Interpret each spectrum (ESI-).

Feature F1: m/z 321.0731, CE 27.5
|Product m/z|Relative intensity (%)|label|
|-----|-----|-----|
|321.073|100.0|C14H13N2O7- (precursor)|
|303.062|13.9|C14H11N2O6-|
|259.072|16.4|C13H11N2O4-|
|241.063|2.7|C13H9N2O3-|
|217.036|2.4||
|215.083|3.6|C12H11N2O2-|
|206.046|3.3|C10H8NO4-|
|205.062|2.0||
|201.005|1.7||
|197.072|2.8|C12H9N2O-|
|187.051|41.8|C10H7N2O2-|
|175.024|12.7|C6H7O6-|
|174.041|29.0|C6H8NO5-|
|164.895|3.2||
|162.056|3.3|C9H8NO2-|
|160.040|1.9||
|157.014|2.3||
|156.031|2.4||
|146.061|2.8|C9H8NO-|
|146.025|16.0||
|144.045|46.7|C9H6NO-|
|132.030|39.7|C4H6NO4-|
|130.051|15.6|C5H8NO3-|
|115.040|2.4||
|115.004|45.5|C4H3O4-|
|114.019|12.7|C4H4NO3-|
|112.040|2.9|C5H6NO2-|
|97.029|7.5|C5H5O2-|
|88.040|64.5|C3H6NO2-|
|87.009|26.1|C3H3O3-|
|85.029|11.0|C4H5O2-|
|73.029|6.3|C3H5O2-|
|71.014|18.6|C3H3O2-|
|59.014|12.7|C2H3O2-|
|58.030|11.4|C2H4NO-|
Call: Likely formula C14H14N2O7 ([M-H]-, ion C14H13N2O7-). Class: Carboxylic acids and derivatives. (p = 0.99).
Possible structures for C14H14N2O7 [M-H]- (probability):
  O=C(O)CC(NC(=O)CC1(O)C(=O)Nc2ccccc21)C(=O)O 0.45
  none of these 0.55

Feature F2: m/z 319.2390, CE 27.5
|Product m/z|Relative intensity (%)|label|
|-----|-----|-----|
|319.239|100.0|C19H31N2O2- (precursor)|
|301.228|0.8|C19H29N2O-|
|195.114|13.1|C10H15N2O2-|
|137.072|0.7|C7H9N2O-|
|123.057|1.4|C6H7N2O-|
|95.025|1.9|C4H3N2O-|
|82.017|2.9|C3H2N2O-•|
|68.002|0.6||
Call: Ion formula C19H31N2O2-; adduct and structure open. (p = 0.91).

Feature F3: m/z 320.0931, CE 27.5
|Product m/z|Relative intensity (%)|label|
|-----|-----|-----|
|320.093|100.0|C19H14NO4- (precursor)|
|318.078|20.0||
|305.070|36.4|C18H11NO4-•|
|304.094|1.4||
|304.062|25.6|C18H10NO4-|
|303.054|8.6||
|292.098|1.5||
|291.090|1.8||
|290.083|38.7|C18H12NO3-|
|290.050|1.9||
|277.075|47.6|C17H11NO3-•|
|277.045|1.8||
|276.067|39.0|C17H10NO3-|
|275.059|15.9|C17H9NO3-•|
|264.066|1.2||
|262.083|1.0||
|262.052|7.3||
|260.073|1.9||
|249.080|4.2||
|248.072|10.9|C16H10NO2-|
|220.077|1.1||
|205.914|1.0||
Call: Likely formula C19H15NO4 ([M-H]-, ion C19H14NO4-). (p = 0.99).

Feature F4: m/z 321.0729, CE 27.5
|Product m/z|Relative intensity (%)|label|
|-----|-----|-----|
|321.073|100.0|C14H13N2O7- (precursor)|
|303.063|13.0|C14H11N2O6-|
|259.073|15.8|C13H11N2O4-|
|241.062|6.0|C13H9N2O3-|
|215.083|2.4||
|187.051|33.5|C10H7N2O2-|
|174.041|34.8|C6H8NO5-|
|146.061|3.1||
|146.025|20.1||
|144.046|27.5|C9H6NO-|
|132.030|46.9|C4H6NO4-|
|130.051|18.7|C5H8NO3-|
|118.030|1.9||
|117.081|2.0||
|115.004|34.7|C4H3O4-|
|114.020|20.2|C4H4NO3-|
|112.040|6.0|C5H6NO2-|
|96.993|3.2||
|88.040|93.3|C3H6NO2-|
|71.014|17.3|C3H3O2-|
|59.014|13.8|C2H3O2-|
|58.030|15.1|C2H4NO-|
Call: Ion formula C14H13N2O7-; adduct and structure open. Class: Carboxylic acids and derivatives. (p = 1.00).

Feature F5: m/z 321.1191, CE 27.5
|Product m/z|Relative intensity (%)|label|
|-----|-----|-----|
|321.118|11.6|C13H21O9- (precursor)|
|223.046|4.3|C7H11O8-|
|205.035|31.4|C7H9O7-|
|187.025|2.0||
|161.045|4.6|C6H9O5-|
|129.019|38.5|C5H5O4-|
|115.076|15.8|C6H11O2-|
|111.009|31.7|C5H3O3-|
|101.024|6.0|C4H5O3-|
|85.029|100.0|C4H5O2-|
|83.014|8.6|C4H3O2-|
|73.030|2.0||
|71.014|8.2|C3H3O2-|
|59.014|23.3|C2H3O2-|
|57.034|23.3|C3H5O-|
Call: Ion formula C13H21O9-; adduct and structure open. (p = 1.00).

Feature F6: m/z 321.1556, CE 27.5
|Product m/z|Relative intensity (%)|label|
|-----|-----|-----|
|321.156|9.1|C14H25O8- (precursor)|
|261.134|4.3|C12H21O6-|
|119.035|3.6||
|113.024|2.7||
|101.024|4.8|C4H5O3-|
|89.024|5.4|C3H5O3-|
|85.030|3.1||
|71.014|5.8|C3H3O2-|
|59.014|100.0|C2H3O2-|
Call: Likely formula C14H26O8 ([M-H]-, ion C14H25O8-). (p = 0.72).

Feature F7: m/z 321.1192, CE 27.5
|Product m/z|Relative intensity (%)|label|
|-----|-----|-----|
|321.119|44.1|C13H21O9- (precursor)|
|235.119|10.3|C10H19O6-|
|173.082|100.0|C8H13O4-|
|147.030|3.3||
|129.092|3.5||
|113.024|3.9||
|111.081|67.5|C7H11O-|
|101.024|7.6|C4H5O3-|
|99.009|2.5||
|85.029|4.5|C4H5O2-|
|83.050|2.8||
|71.014|5.0|C3H3O2-|
|59.014|29.3|C2H3O2-|
|55.019|2.7||
Call: Likely formula C13H22O9 ([M-H]-, ion C13H21O9-). (p = 0.99).

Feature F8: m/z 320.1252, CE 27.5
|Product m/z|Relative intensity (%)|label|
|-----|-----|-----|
|320.126|25.8|C15H18N3O5- (precursor)|
|302.125|11.5||
|200.093|7.0|C9H14NO4-|
|182.082|48.5|C9H12NO3-|
|172.073|10.2|C6H10N3O3-|
|154.087|4.9|C8H12NO2-|
|153.043|6.8||
|145.077|2.6||
|140.072|88.4|C7H10NO2-|
|124.052|100.0|C5H6N3O-|
|112.052|7.5|C4H6N3O-|
|110.036|15.2|C4H4N3O-|
Call: Tentative composition C15H18N3O5-. (p = 0.79).

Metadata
Organism listed for the study: Astragalus membranaceus
Acquired on: Q Exactive
Dataset: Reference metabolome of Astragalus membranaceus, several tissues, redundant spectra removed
